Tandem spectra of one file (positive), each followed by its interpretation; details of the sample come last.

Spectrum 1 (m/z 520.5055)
vs, 70-100%	264.2664
s, 30-70%	265.2725
m, 10-30%	282.2837
w, 0-10%	517.3032; 459.2457; 299.0558; 264.1995; 252.2689 [C17H34N+]; 184.0674
Annotation?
[M+H-H2O]+ of Cer 18:1;O2/16:0, C34H67NO3 (rule-based lipid annotation). Double-bond positions are not determined. Observed at 568 s.

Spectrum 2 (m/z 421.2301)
vs, 70-100%	421.2290 [C18H39NaO7P+ precursor]; 321.1421 [C12H27NaO6P+ (loss of C6H12O)]
s, 30-70%	221.0534 [C6H15NaO5P+]; 146.9814 [C2H5NaO4P+]
m, 10-30%	203.0433 [C6H13NaO4P+]
w, 0-10%	322.1558; 255.0714; 222.0540; 188.0050; 186.0561; 147.9802; 141.1047; 141.0824
What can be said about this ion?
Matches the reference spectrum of Tri(butoxyethyl)phosphate. Formula C18H39O7P, ion [M+Na]+, structure CCCCOCCOP(=O)(OCCOCCCC)OCCOCCCC. Class: Organic acids and derivatives / Organic phosphoric acids and derivatives. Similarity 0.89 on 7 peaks. Observed at 523 s.

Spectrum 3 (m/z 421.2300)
vs, 70-100%	421.2306 [C18H39NaO7P+ precursor]; 321.1423 [C12H27NaO6P+ (loss of C6H12O)]; 221.0562; 146.9812 [C2H5NaO4P+]
m, 10-30%	322.1446; 203.0438 [C6H13NaO4P+]
w, 0-10%	226.9444; 222.0556; 204.0475; 164.9955; 141.0930
What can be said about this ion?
Ion C18H39NaO7P+, likely [M+Na]+ of C18H39O7P; structure open. Class: Organic phosphoric acids and derivatives. Observed at 623 s.
Possible structures for C18H39O7P [M+Na]+ (probability): Tri(butoxyethyl)phosphate, CCCCOCCOP(=O)(OCCOCCCC)OCCOCCCC 0.17; other 0.83

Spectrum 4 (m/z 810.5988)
vs, 70-100%	146.9818 [C2H5NaO4P+]
s, 30-70%	810.5955 [C44H86NNaO8P+ precursor]; 751.5232 [C41H77NaO8P+ (loss of C3H9N)]; 627.5322
m, 10-30%	752.5272; 628.5291 [C38H71NNaO4+ (loss of C6H15O4P)]; 606.5484; 605.5500; 184.0724
w, 0-10%	808.5873; 753.5390 [C41H79NaO8P+ (loss of C3H7N)]; 749.5137; 626.5165; 625.5139; 603.5339; 467.2553 [C23H41NaO6P+]; 164.9918 [C2H7NaO5P+]
What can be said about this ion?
The ion is C44H86NNaO8P+. Class: Glycerophospholipids. Observed at 596 s.

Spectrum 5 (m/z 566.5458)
vs, 70-100%	264.2673 [C18H34N+]
m, 10-30%	282.2784 [C18H36NO+]; 265.2684; 252.2675 [C17H34N+]
Identity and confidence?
Fragments are those of a ceramide. Mass fits Cer 18:1;O2/18:0, C36H71NO3, as [M+H]+. Observed at 598 s.

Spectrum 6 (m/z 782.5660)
vs, 70-100%	146.9819 [C2H5NaO4P+]
s, 30-70%	782.5651; 723.4917 [C39H73NaO8P+ (loss of C3H9N)]; 599.4995; 577.5168
m, 10-30%	724.4943; 600.5026; 578.5225; 184.0729
w, 0-10%	725.5007; 601.5081; 579.5297 [C35H72NaO4+]; 467.2515 [C23H41NaO6P+]; 164.9935
Identity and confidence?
The ion is C42H82NNaO8P+. Class: Glycerophospholipids. Observed at 596 s.

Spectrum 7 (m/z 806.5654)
vs, 70-100%	623.4987 [C34H72O7P+ (loss of C12H9NO)]; 184.0733 [C5H15NO4P+]; 146.9815
s, 30-70%	806.5679 [C46H81NO8P+ precursor]; 747.4906 [C43H72O8P+ (loss of C3H9N)]; 625.5149
m, 10-30%	749.5063 [C43H74O8P+ (loss of C3H7N)]; 748.4971; 626.5182; 624.5038; 603.5308 [C39H71O4+]; 601.5175 [C39H69O4+]
w, 0-10%	750.5110; 604.5400 [C35H75NO4P+]; 602.5241 [C35H73NO4P+]; 313.2721 [C19H37O3+]
What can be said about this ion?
Ion C46H81NO8P+, likely [M+H]+ of C46H80NO8P; structure open. Class: Glycerophospholipids. Observed at 478 s.

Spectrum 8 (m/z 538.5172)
vs, 70-100%	264.2675 [C18H34N+]
m, 10-30%	282.2769; 265.2702; 252.2672 [C17H34N+]
Best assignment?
Fragments are those of a ceramide. Mass fits Cer 18:1;O2/16:0, C34H67NO3, as [M+H]+. Observed at 563 s.

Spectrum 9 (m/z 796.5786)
vs, 70-100%	184.0733 [C5H15NO4P+]
m, 10-30%	796.5768 [C45H83NO8P+ precursor]; 146.9800
w, 0-10%	794.5677; 783.5685; 782.5671 [C44H81NO8P+ (loss of CH2)]; 738.5089 [C41H73NO8P+ (loss of C4H10)]; 737.5054; 723.4980 [C41H72O8P+ (loss of C4H11N)]; 653.5478; 613.5209; 185.0693
Identity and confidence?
Ion C45H83NO8P+, likely [M+H]+ of C45H82NO8P; structure open. Class: Glycerophospholipids. Observed at 513 s.

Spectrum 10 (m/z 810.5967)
vs, 70-100%	146.9815 [C2H5NaO4P+]
s, 30-70%	810.5955 [C44H86NNaO8P+ precursor]; 751.5239 [C41H77NaO8P+ (loss of C3H9N)]; 627.5290
m, 10-30%	808.5813; 752.5242; 628.5341; 625.5126; 606.5516; 605.5492; 184.0741
w, 0-10%	753.5306; 750.5151; 749.5046; 626.5182; 603.5319; 467.2546 [C23H41NaO6P+]; 164.9936
Best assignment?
The ion is C44H86NNaO8P+. Class: Glycerophospholipids. Observed at 565 s.

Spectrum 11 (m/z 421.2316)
vs, 70-100%	421.2332 [C18H39NaO7P+ precursor]; 321.1429 [C12H27NaO6P+ (loss of C6H12O)]
s, 30-70%	221.0558; 203.0470; 146.9810 [C2H5NaO4P+]
w, 0-10%	322.1492; 322.1223; 222.0638; 120.9683 [C2H2O4P+]
Which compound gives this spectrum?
Ion C18H39NaO7P+, likely [M+Na]+ of C18H39O7P; structure open. Class: Organic phosphoric acids and derivatives. Observed at 654 s.
Possible structures for C18H39O7P [M+Na]+ (probability): Tri(butoxyethyl)phosphate, CCCCOCCOP(=O)(OCCOCCCC)OCCOCCCC 0.17; other 0.83

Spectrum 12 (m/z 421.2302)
vs, 70-100%	421.2280 [C18H39NaO7P+ precursor]; 321.1411; 146.9813 [C2H5NaO4P+]
s, 30-70%	221.0552 [C6H15NaO5P+]
m, 10-30%	322.1444; 203.0423
w, 0-10%	141.0862
Identity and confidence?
Level 2: Tri(butoxyethyl)phosphate | C18H39O7P | [M+Na]+ | CCCCOCCOP(=O)(OCCOCCCC)OCCOCCCC. (Organic acids and derivatives / Organic phosphoric acids and derivatives). Observed at 717 s.

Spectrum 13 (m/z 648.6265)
vs, 70-100%	264.2682 [C18H34N+]
m, 10-30%	645.6018; 282.2791 [C18H36NO+]; 265.2710; 252.2664
w, 0-10%	253.2559
What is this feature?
ceramide; Cer 18:1;O2/24:1; C42H81NO3; [M+H]+. Observed at 690 s.

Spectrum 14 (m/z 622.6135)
vs, 70-100%	264.2670 [C18H34N+]
m, 10-30%	558.0182; 540.0059; 282.2765; 265.2702; 252.2669 [C17H34N+]
w, 0-10%	477.9903; 475.9850; 456.0020; 421.2402; 311.2950 [C20H39O2+]; 266.2643; 264.2118; 250.2563
Identity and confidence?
Head-group and chain ions give ceramide: Cer 18:1;O2/22:0, C40H79NO3, [M+H]+. Double-bond positions are not determined. Observed at 694 s.

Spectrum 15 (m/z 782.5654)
vs, 70-100%	146.9819 [C2H5NaO4P+]
s, 30-70%	782.5657 [C42H82NNaO8P+ precursor]; 723.4923 [C39H73NaO8P+ (loss of C3H9N)]; 599.5002; 577.5150
m, 10-30%	724.4945; 600.5025; 578.5206; 184.0728
w, 0-10%	725.4989; 601.5111; 467.2534 [C23H41NaO6P+]; 239.2362 [C16H31O+]; 164.9929 [C2H7NaO5P+]
Identity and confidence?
The ion is C42H82NNaO8P+. Class: Glycerophospholipids. Observed at 628 s.

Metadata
Source given for the study: animalia
Acquired on: maXis
Preparation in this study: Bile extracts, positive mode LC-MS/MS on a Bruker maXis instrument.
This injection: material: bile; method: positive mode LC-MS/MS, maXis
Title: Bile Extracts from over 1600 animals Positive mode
